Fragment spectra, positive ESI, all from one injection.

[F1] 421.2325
141.0887   6 C6H14NaO2+
146.9818   100 C2H5NaO4P+
203.0445   19 C6H13NaO4P+
221.0551   48 C6H15NaO5P+
321.1440   83 C12H27NaO6P+ loss of C6H12O
322.1473   11
421.2329   41 precursor
ID: Ion C18H39NaO7P+, likely [M+Na]+ of C18H39O7P; structure open. Estimated probability 1.00. Retention time: 1132 s.
Structure candidates for C18H39O7P [M+Na]+, most likely first: Tri(butoxyethyl)phosphate, CCCCOCCOP(=O)(OCCOCCCC)OCCOCCCC (17%) | none of these (83%)

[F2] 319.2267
109.1011   9 C8H13+
139.0754   6 C8H11O2+ loss of C12H20O
147.1170   9 C11H15+ loss of C9H16O3
149.0962   12 C10H13O+ loss of C10H18O2
151.1118   4 C10H15O+ loss of C10H16O2
163.1482   4 C12H19+ loss of C8H12O3
165.1275   19 C11H17O+ loss of C9H14O2
191.1432   19 C13H19O+ loss of C7H12O2
195.1017   5
203.1432   4 C14H19O+ loss of C6H12O2
217.1589   11 C15H21O+ loss of C5H10O2
245.2266   5 C18H29+ loss of C2H2O3
255.2110   40 C19H27+ loss of CH2O2 + H2O
256.2143   6
273.2216   31 C19H29O+ loss of CH2O2
274.2251   5
301.2166   11 C20H29O2+ loss of H2O
319.2274   100 precursor
ID: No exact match. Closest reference: 7-hydroxy-1,4a-dimethyl-9-oxo-7-propan-2-yl-2,3,4,4b,5,6,10,10a-octahydrophenanthrene-1-carboxylic acid, CC(C)C1(O)C=C2C(=O)CC3C(C)(C(=O)O)CCCC3(C)C2CC1 ([M+H-H2O]+ 317.2111), shifted by +2.0157 (+H2). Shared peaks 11, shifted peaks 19. That gives C20H31O3+. Probably two more hydrogens (a reduced form); the site is not known. The link is tentative. Retention time: 1114 s.

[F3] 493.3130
303.1932   11 C17H28NaO3+ loss of C9H18O4
335.2194   100 C18H32NaO4+ loss of C8H14O3
336.2227   17
461.2871   9 C25H42NaO6+ loss of CH4O
493.3137   75 precursor
ID: Ion C26H46NaO7+, likely [M+Na]+ of C26H46O7; structure open. Estimated probability 0.98. Retention time: 1183 s.

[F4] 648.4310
57.0696   6 C4H9+
59.0489   9 C3H7O+
87.0437   6 C4H7O2+
89.0595   4 C4H9O2+
117.0544   100 C5H9O3+
118.0577   5
121.0645   11 C8H9O+
147.0804   9 C10H11O+
161.0807   5 C7H13O4+
165.0908   7 C10H13O2+
233.1897   28 C16H25O+
234.1933   5
277.2159   16 C18H29O2+
ID: Ion C33H62NO11+, likely [M+NH4]+ of C33H58O11; structure open. Estimated probability 1.00. Retention time: 1172 s.
Structure candidates for C33H58O11 [M+NH4]+, most likely first: COC(=O)COCCOCCOCCOCCOCCOCCOCCOCCOc1ccc(C(C)(C)CC(C)(C)C)cc1 (in silico) (19%) | CCCCCCCCc1ccc(OCCOCCOCCOCCOCCOCCOCCOCCOCC(=O)OC)cc1 (4%) | none of these (77%)

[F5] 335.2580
81.0696   17 C6H9+
93.0697   18 C7H9+
95.0854   28 C7H11+
99.0803   15 C6H11O+
107.0852   21 C8H11+
111.0803   100 C7H11O+
119.0854   23 C9H11+
121.1009   23 C9H13+
123.1166   21 C9H15+
133.1012   20 C10H13+
135.0804   22 C9H11O+
137.0960   33 C9H13O+ loss of C12H22O2
145.1011   15 C11H13+ loss of C10H22O3
147.1171   17 C11H15+ loss of C10H20O3
151.1118   21 C10H15O+ loss of C11H20O2
159.1169   15 C12H15+ loss of C9H20O3
161.1324   20 C12H17+ loss of C9H18O3
201.1639   18 C15H21+ loss of C6H14O3
ID: Composition C21H35O3+; not identified further. Estimated probability 1.00. Retention time: 1160 s.

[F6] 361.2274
160.1122   65 C11H14N+
161.1156   5
188.1071   100 C12H14NO+ loss of C12H15N
189.1105   8
361.2277   35 precursor
ID: Ion C24H29N2O+, likely [M+H]+ of C24H28N2O; structure open. Estimated probability 0.96. Retention time: 1164 s.
Structure candidates for C24H28N2O [M+H]+, most likely first: CN1C(=CC2C(=O)C(C)(C)c3ccccc3N2C)C(C)(C)c2ccccc21 (26%) | CN1C2=CC3(OC2C(C)(C)c2ccccc21)N(C)c1ccccc1C3(C)C (11%) | CN(C)c1ccc(C=C2CCCC(=Cc3ccc(N(C)C)cc3)C2=O)cc1 (5%) | none of these (58%)

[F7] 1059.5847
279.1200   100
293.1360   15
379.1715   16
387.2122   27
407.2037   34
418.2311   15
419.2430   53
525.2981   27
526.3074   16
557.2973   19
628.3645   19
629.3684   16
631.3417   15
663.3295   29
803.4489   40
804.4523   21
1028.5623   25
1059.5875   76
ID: No annotation. Retention time: 1184 s.

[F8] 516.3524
57.0697   5 C4H9+
59.0490   6 C3H7O+
87.0438   4 C4H7O2+
117.0545   100 C5H9O3+
121.0648   15 C8H9O+
147.0804   9 C10H11O+
161.0811   6 C7H13O4+
165.0910   11 C10H13O2+
233.1899   24 C16H25O+
277.2161   19 C18H29O2+
ID: Ion C27H50NO8+, likely [M+NH4]+ of C27H46O8; structure open. Class: Benzene and substituted derivatives. Estimated probability 0.98. Retention time: 1184 s.
Structure candidates for C27H46O8 [M+NH4]+, most likely first: COC(=O)COCCOCCOCCOCCOCCOc1ccc(C(C)(C)CC(C)(C)C)cc1 (in silico) (23%) | none of these (77%)

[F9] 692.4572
57.0697   5 C4H9+
59.0489   10 C3H7O+
87.0439   5 C4H7O2+
89.0595   5 C4H9O2+
117.0545   100 C5H9O3+
121.0646   12 C8H9O+
147.0804   10 C10H11O+
149.0961   4 C10H13O+
161.0810   5 C7H13O4+
165.0909   5 C10H13O2+
233.1899   28 C16H25O+
277.2162   15 C18H29O2+
ID: Ion C35H66NO12+, likely [M+NH4]+ of C35H62O12; structure open. Estimated probability 1.00. Retention time: 1170 s.
Structure candidates for C35H62O12 [M+NH4]+, most likely first: COC(=O)COCCOCCOCCOCCOCCOCCOCCOCCOCCOc1ccc(C(C)(C)CC(C)(C)C)cc1 (in silico) (20%) | CCCCCCCCc1ccc(OCCOCCOCCOCCOCCOCCOCCOCCOCCOCC(=O)OC)cc1 (6%) | none of these (74%)

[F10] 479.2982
151.1114   3 C10H15O+
195.0992   5 C9H16NaO3+
303.1931   6 C17H28NaO3+ loss of C8H16O4
321.2037   61 C17H30NaO4+ loss of C8H14O3
335.1830   7 C17H28NaO5+ loss of C8H16O2
353.1933   28 C17H30NaO6+ loss of C8H14O
375.2155   3
377.2664   5 C21H38NaO4+ loss of C4H6O3
447.2704   3 C24H40NaO6+ loss of CH4O
461.2874   8 C25H42NaO6+ loss of H2O
479.2982   100 precursor
ID: Ion C25H44NaO7+, likely [M+Na]+ of C25H44O7; structure open. Estimated probability 0.97. Retention time: 1092 s.

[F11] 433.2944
83.0488   16 C5H7O+
95.0852   13 C7H11+
97.0641   9 C6H9O+
107.0851   10 C8H11+
109.1003   8 C8H13+
119.0845   10 C9H11+
121.1002   9 C9H13+
125.0593   17 C7H9O2+
131.0842   7
133.1002   9 C10H13+
135.0794   7 C9H11O+
135.1163   11 C10H15+
143.0701   100 C7H11O3+
159.1160   11 C12H15+
161.1312   8
175.1469   10 C13H19+
185.1316   7 C14H17+
433.2882   12
ID: Composition C26H41O5+; not identified further. Estimated probability 1.00. Retention time: 1185 s.

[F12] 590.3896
57.0697   9 C4H9+
87.0439   44 C4H7O2+
89.0595   15 C4H9O2+
103.0388   100 C4H7O3+
121.0647   25 C8H9O+
131.0702   14 C6H11O3+
133.0860   11 C6H13O3+
135.0807   9 C9H11O+
147.0653   8 C6H11O4+
147.0805   15 C10H11O+
149.0960   6 C10H13O+
165.0910   17 C10H13O2+
175.0967   6 C8H15O4+
209.1172   4 C12H17O3+
233.1901   42 C16H25O+
277.2164   35 C18H29O2+
ID: Ion C30H56NO10+, likely [M+NH4]+ of C30H52O10; structure open. Class: Benzene and substituted derivatives. Estimated probability 0.98. Retention time: 1129 s.
Structure candidates for C30H52O10 [M+NH4]+, most likely first: CC(C)(C)CC(C)(C)c1ccc(OCCOCCOCCOCCOCCOCCOCCOCC(=O)O)cc1 (in silico) (18%) | CCCCCCCCc1ccc(OCCOCCOCCOCCOCCOCCOCCOCC(=O)O)cc1 (7%) | none of these (75%)

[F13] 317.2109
149.0962   5 C10H13O+ loss of C10H16O2
161.0961   1 C11H13O+ loss of C9H16O2
163.1120   1 C11H15O+ loss of C9H14O2
175.1119   4 C12H15O+ loss of C8H14O2
189.1276   1 C13H17O+ loss of C7H12O2
201.1276   1 C14H17O+ loss of C6H12O2
215.1432   1 C15H19O+ loss of C5H10O2
243.2109   1 C18H27+ loss of C2H2O3
253.1952   2 C19H25+ loss of CH2O2 + H2O
271.2059   14 C19H27O+ loss of CH2O2
272.2091   2
299.2005   1 C20H27O2+ loss of H2O
317.2113   100 precursor
ID: Composition C20H29O3+; not identified further. Class: Prenol lipids. Estimated probability 1.00. Retention time: 1085 s.

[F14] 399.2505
55.0541   24 C4H7+
57.0697   67 C4H9+
59.0490   6 C3H7O+
83.0854   55 C6H11+
98.9840   64 H4O4P+
101.0959   77 C6H13O+
102.0994   5
116.9946   5
124.9997   24 C2H6O4P+
142.1227   6
143.0104   68 C2H8O5P+
199.0731   100 C6H16O5P+
200.0765   7
299.1613   5 C12H28O6P+ loss of C6H12O
ID: [M+H]+ of Tri(butoxyethyl)phosphate (C18H39O7P); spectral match. CCCCOCCOP(=O)(OCCOCCCC)OCCOCCCC. Retention time: 1131 s.

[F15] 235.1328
147.0805   5
149.0234   8
175.0754   9
175.1118   7 C12H15O+ loss of C2H4O2
179.0703   6
189.1274   5 C13H17O+ loss of CH2O2
217.1224   100 C14H17O2+ loss of H2O
235.1329   14 precursor
ID: Level 3: related to the [M+H]+ ion of 1-acetyl-2,4-dimethoxybenzene, COc1ccc(C(C)=O)c(OC)c1, with +C4H6 (+54.0470 Da). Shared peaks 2, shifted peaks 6. Formula C14H18O3, [M+H]+. The scaffold is a hypothesis. Retention time: 1082 s.

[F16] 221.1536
57.0697   2 C4H9+ loss of C10H12O2
107.0854   5 C8H11+ loss of C6H10O2
119.0854   2 C9H11+ loss of C5H10O2
135.0808   2 C9H11O+ loss of C5H10O
137.0963   2 C9H13O+ loss of C5H8O
147.0807   3 C10H11O+ loss of C4H10O
147.1170   2 C11H15+ loss of C3H6O2
153.0911   16 C9H13O2+ loss of C5H8
161.1329   2 C12H17+ loss of C2H4O2
163.1122   2 C11H15O+ loss of C3H6O
165.0912   21 C10H13O2+ loss of C4H8
179.1432   6 C12H19O+ loss of C2H2O
185.1327   3 C14H17+ loss of 2 H2O
193.1588   25 C13H21O+ loss of CO
203.1431   9 C14H19O+ loss of H2O
211.0545   2
215.0493   3
221.1535   100 precursor
ID: Composition C14H21O2+; not identified further. Estimated probability 1.00. Retention time: 1134 s.

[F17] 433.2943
81.0696   5 C6H9+
83.0489   14 C5H7O+
93.0696   4 C7H9+
95.0853   8 C7H11+
97.0645   9 C6H9O+
107.0853   6 C8H11+
109.1008   5 C8H13+
119.0853   7 C9H11+
121.1011   6 C9H13+
125.0595   16 C7H9O2+
133.1011   7 C10H13+
135.1168   7 C10H15+
143.0701   100 C7H11O3+
145.1010   4 C11H13+
147.1168   5 C11H15+
159.1166   5 C12H15+
161.1322   5 C12H17+
175.1480   5 C13H19+
ID: Composition C26H41O5+; not identified further. Estimated probability 1.00. Retention time: 1176 s.

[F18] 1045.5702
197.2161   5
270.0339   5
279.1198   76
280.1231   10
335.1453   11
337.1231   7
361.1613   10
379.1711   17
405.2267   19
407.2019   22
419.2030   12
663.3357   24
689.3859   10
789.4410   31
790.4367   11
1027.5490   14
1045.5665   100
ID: Unassigned. Retention time: 1165 s.

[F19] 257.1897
95.0853   12 C7H11+ loss of C11H14O
123.0804   19 C8H11O+ loss of C10H14
131.0854   15 C10H11+ loss of C8H14O
133.1014   8 C10H13+ loss of C8H12O
135.1167   43 C10H15+ loss of C8H10O
145.1011   12 C11H13+ loss of C7H12O
159.1166   11 C12H15+ loss of C6H10O
161.1324   47 C12H17+ loss of C6H8O
162.1402   14 C12H18+•
171.1168   13 C13H15+ loss of C5H10O
173.1324   51 C13H17+ loss of C5H8O
187.1118   7 C13H15O+ loss of C5H10
187.1479   14 C14H19+ loss of C4H6O
201.1272   11 C14H17O+ loss of C4H8
215.1427   7 C15H19O+ loss of C3H6
215.1793   40 C16H23+ loss of C2H2O
229.1950   14 C17H25+ loss of CO
257.1899   100 precursor
ID: Composition C18H25O+; not identified further. Estimated probability 1.00. Retention time: 1161 s.

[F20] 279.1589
95.0853   49 C7H11+ loss of C9H12O4
109.1011   46 C8H13+ loss of C8H10O4
119.0856   18 C9H11+ loss of C7H12O4
121.1011   21 C9H13+ loss of C7H10O4
123.1170   18 C9H15+ loss of C7H8O4
149.0234   100 C8H5O3+ loss of C8H18O
193.0500   20 C10H9O4+ loss of C6H14
219.1171   25
221.0454   35
223.1127   20
237.1277   30
237.1649   21
251.1427   42
255.0240   25
261.1280   19
261.1638   18
264.1154   19
264.1507   19
ID: Composition C16H23O4+; not identified further. Estimated probability 1.00. Retention time: 1157 s.

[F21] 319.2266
109.1010   4 C8H13+
119.0853   3 C9H11+
123.1171   3 C9H15+ loss of C11H16O3
133.1010   7 C10H13+ loss of C10H18O3
147.1166   6 C11H15+ loss of C9H16O3
149.0960   6 C10H13O+ loss of C10H18O2
163.0578   5
163.1120   4 C11H15O+ loss of C9H16O2
163.1479   7 C12H19+ loss of C8H12O3
165.1272   14 C11H17O+ loss of C9H14O2
191.1429   12 C13H19O+ loss of C7H12O2
203.1424   4 C14H19O+ loss of C6H12O2
217.1209   4
217.1582   6 C15H21O+ loss of C5H10O2
255.2107   27 C19H27+ loss of CH2O2 + H2O
273.2209   25 C19H29O+ loss of CH2O2
301.2159   12 C20H29O2+ loss of H2O
319.2284   100 precursor
ID: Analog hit: 7-hydroxy-1,4a-dimethyl-9-oxo-7-propan-2-yl-2,3,4,4b,5,6,10,10a-octahydrophenanthrene-1-carboxylic acid | CC(C)C1(O)C=C2C(=O)CC3C(C)(C(=O)O)CCCC3(C)C2CC1 | [M+H-H2O]+ | delta +2.0157 | +H2. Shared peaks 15, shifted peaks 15. That gives C20H31O3+. The scaffold is a hypothesis. Retention time: 1101 s.

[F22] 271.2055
109.1010   3 C8H13+ loss of C11H14O
187.1116   51 C13H15O+ loss of C6H12
201.1271   2 C14H17O+ loss of C5H10
215.1429   11 C15H19O+ loss of C4H8
229.1585   4 C16H21O+ loss of C3H6
243.1745   3 C17H23O+ loss of C2H4
271.2054   100 precursor
ID: Composition C19H27O+; not identified further. Estimated probability 1.00. Retention time: 1200 s.

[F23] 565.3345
253.1045   3 C11H18NaO5+
303.1929   8 C17H28NaO3+
335.2192   59 C18H32NaO4+
336.2226   11
443.2770   5
447.2353   3 C23H36NaO7+ loss of C6H14O2
475.3028   19 C26H44NaO6+ loss of C3H6O3
476.3060   4
479.2246   3 C23H36NaO9+ loss of C6H14
507.3284   9 C27H48NaO7+ loss of C2H2O2
508.3317   3
533.3098   6
565.3345   100 precursor
ID: Ion C29H50NaO9+, likely [M+Na]+ of C29H50O9; structure open. Estimated probability 0.97. Retention time: 1165 s.

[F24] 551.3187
253.1043   4 C11H18NaO5+
265.1771   5 C14H26NaO3+
303.1930   22 C17H28NaO3+
309.1308   6 C14H22NaO6+
321.2036   28 C17H30NaO4+
322.2065   4
335.1826   11 C17H28NaO5+
335.2192   24 C18H32NaO4+
385.2712   10 C23H38NaO3+ loss of C5H10O6
425.2144   16 C20H34NaO8+ loss of C8H14O
429.2610   31 C24H38NaO5+ loss of C4H10O4
430.2642   7
433.2194   6 C22H34NaO7+ loss of C6H14O2
461.2869   22 C25H42NaO6+ loss of C3H6O3
462.2903   6
519.2925   100 C27H44NaO8+ loss of CH4O
520.2957   29
551.3190   55 precursor
ID: Ion C28H48NaO9+, likely [M+Na]+ of C28H48O9; structure open. Estimated probability 0.97. Retention time: 1090 s.

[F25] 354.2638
57.0699   9 C4H9+
59.0493   7 C3H7O+
71.0853   37 C5H11+
79.0211   6
85.1010   27 C6H13+
90.0550   4
93.0365   9
95.0156   11
117.0545   100 C5H9O3+
121.0641   11 C8H9O+
131.0882   5
151.0754   42 C9H11O2+
211.0960   7 C11H15O4+ loss of C9H21N
ID: Ion C20H36NO4+, likely [M+NH4]+ of C20H32O4; structure open. Estimated probability 0.97. Retention time: 1233 s.

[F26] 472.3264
57.0694   6 C4H9+
59.0488   7 C3H7O+
117.0545   100 C5H9O3+
121.0646   22 C8H9O+
147.0799   4 C10H11O+
161.0795   6
165.0894   12
233.1900   23 C16H25O+
277.2164   14 C18H29O2+ loss of C7H17NO5
412.8235   4
ID: Ion C25H46NO7+, likely [M+NH4]+ of C25H42O7; structure open. Class: Benzene and substituted derivatives. Estimated probability 0.95. Retention time: 1187 s.
Structure candidates for C25H42O7 [M+NH4]+, most likely first: COC(=O)COCCOCCOCCOCCOc1ccc(C(C)(C)CC(C)(C)C)cc1 (in silico) (21%) | CCCCCCCCc1ccc(OCCOCCOCCOCCOCC(=O)OC)cc1 (4%) | none of these (75%)

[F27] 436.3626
59.0488   4 C3H7O+
87.0431   9 C4H7O2+
89.0588   8
117.0544   100 C5H9O3+
163.0946   8
223.1149   12
283.8879   4
ID: Ion C23H50NO6+, likely [M+NH4]+ of C23H46O6; structure open. Estimated probability 0.95. Retention time: 1218 s.
Structure candidates for C23H46O6 [M+NH4]+, most likely first: CCCCCCCCCCCCCCOCCOCCOCCOCC(=O)OC (in silico) (20%) | none of these (80%)

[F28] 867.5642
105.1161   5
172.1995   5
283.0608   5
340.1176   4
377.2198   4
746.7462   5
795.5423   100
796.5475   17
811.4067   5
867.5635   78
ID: Unassigned. Retention time: 1123 s.

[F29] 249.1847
150.0675   18 C9H10O2+•
161.0960   100 C11H13O+ loss of C5H12O
249.1856   7 precursor
ID: Composition C16H25O2+; not identified further. Estimated probability 0.96. Retention time: 1207 s.

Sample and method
Source given for the study: environmental samples
Instrument: Q Exactive
Study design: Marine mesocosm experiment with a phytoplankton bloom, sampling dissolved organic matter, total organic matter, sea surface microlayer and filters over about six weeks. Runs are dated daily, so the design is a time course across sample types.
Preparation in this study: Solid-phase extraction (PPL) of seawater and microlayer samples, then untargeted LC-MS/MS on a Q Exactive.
Run details: setting: seaspray mesocosm; material: dissolved organic matter; extract: solid-phase extraction (PPL)
Dataset: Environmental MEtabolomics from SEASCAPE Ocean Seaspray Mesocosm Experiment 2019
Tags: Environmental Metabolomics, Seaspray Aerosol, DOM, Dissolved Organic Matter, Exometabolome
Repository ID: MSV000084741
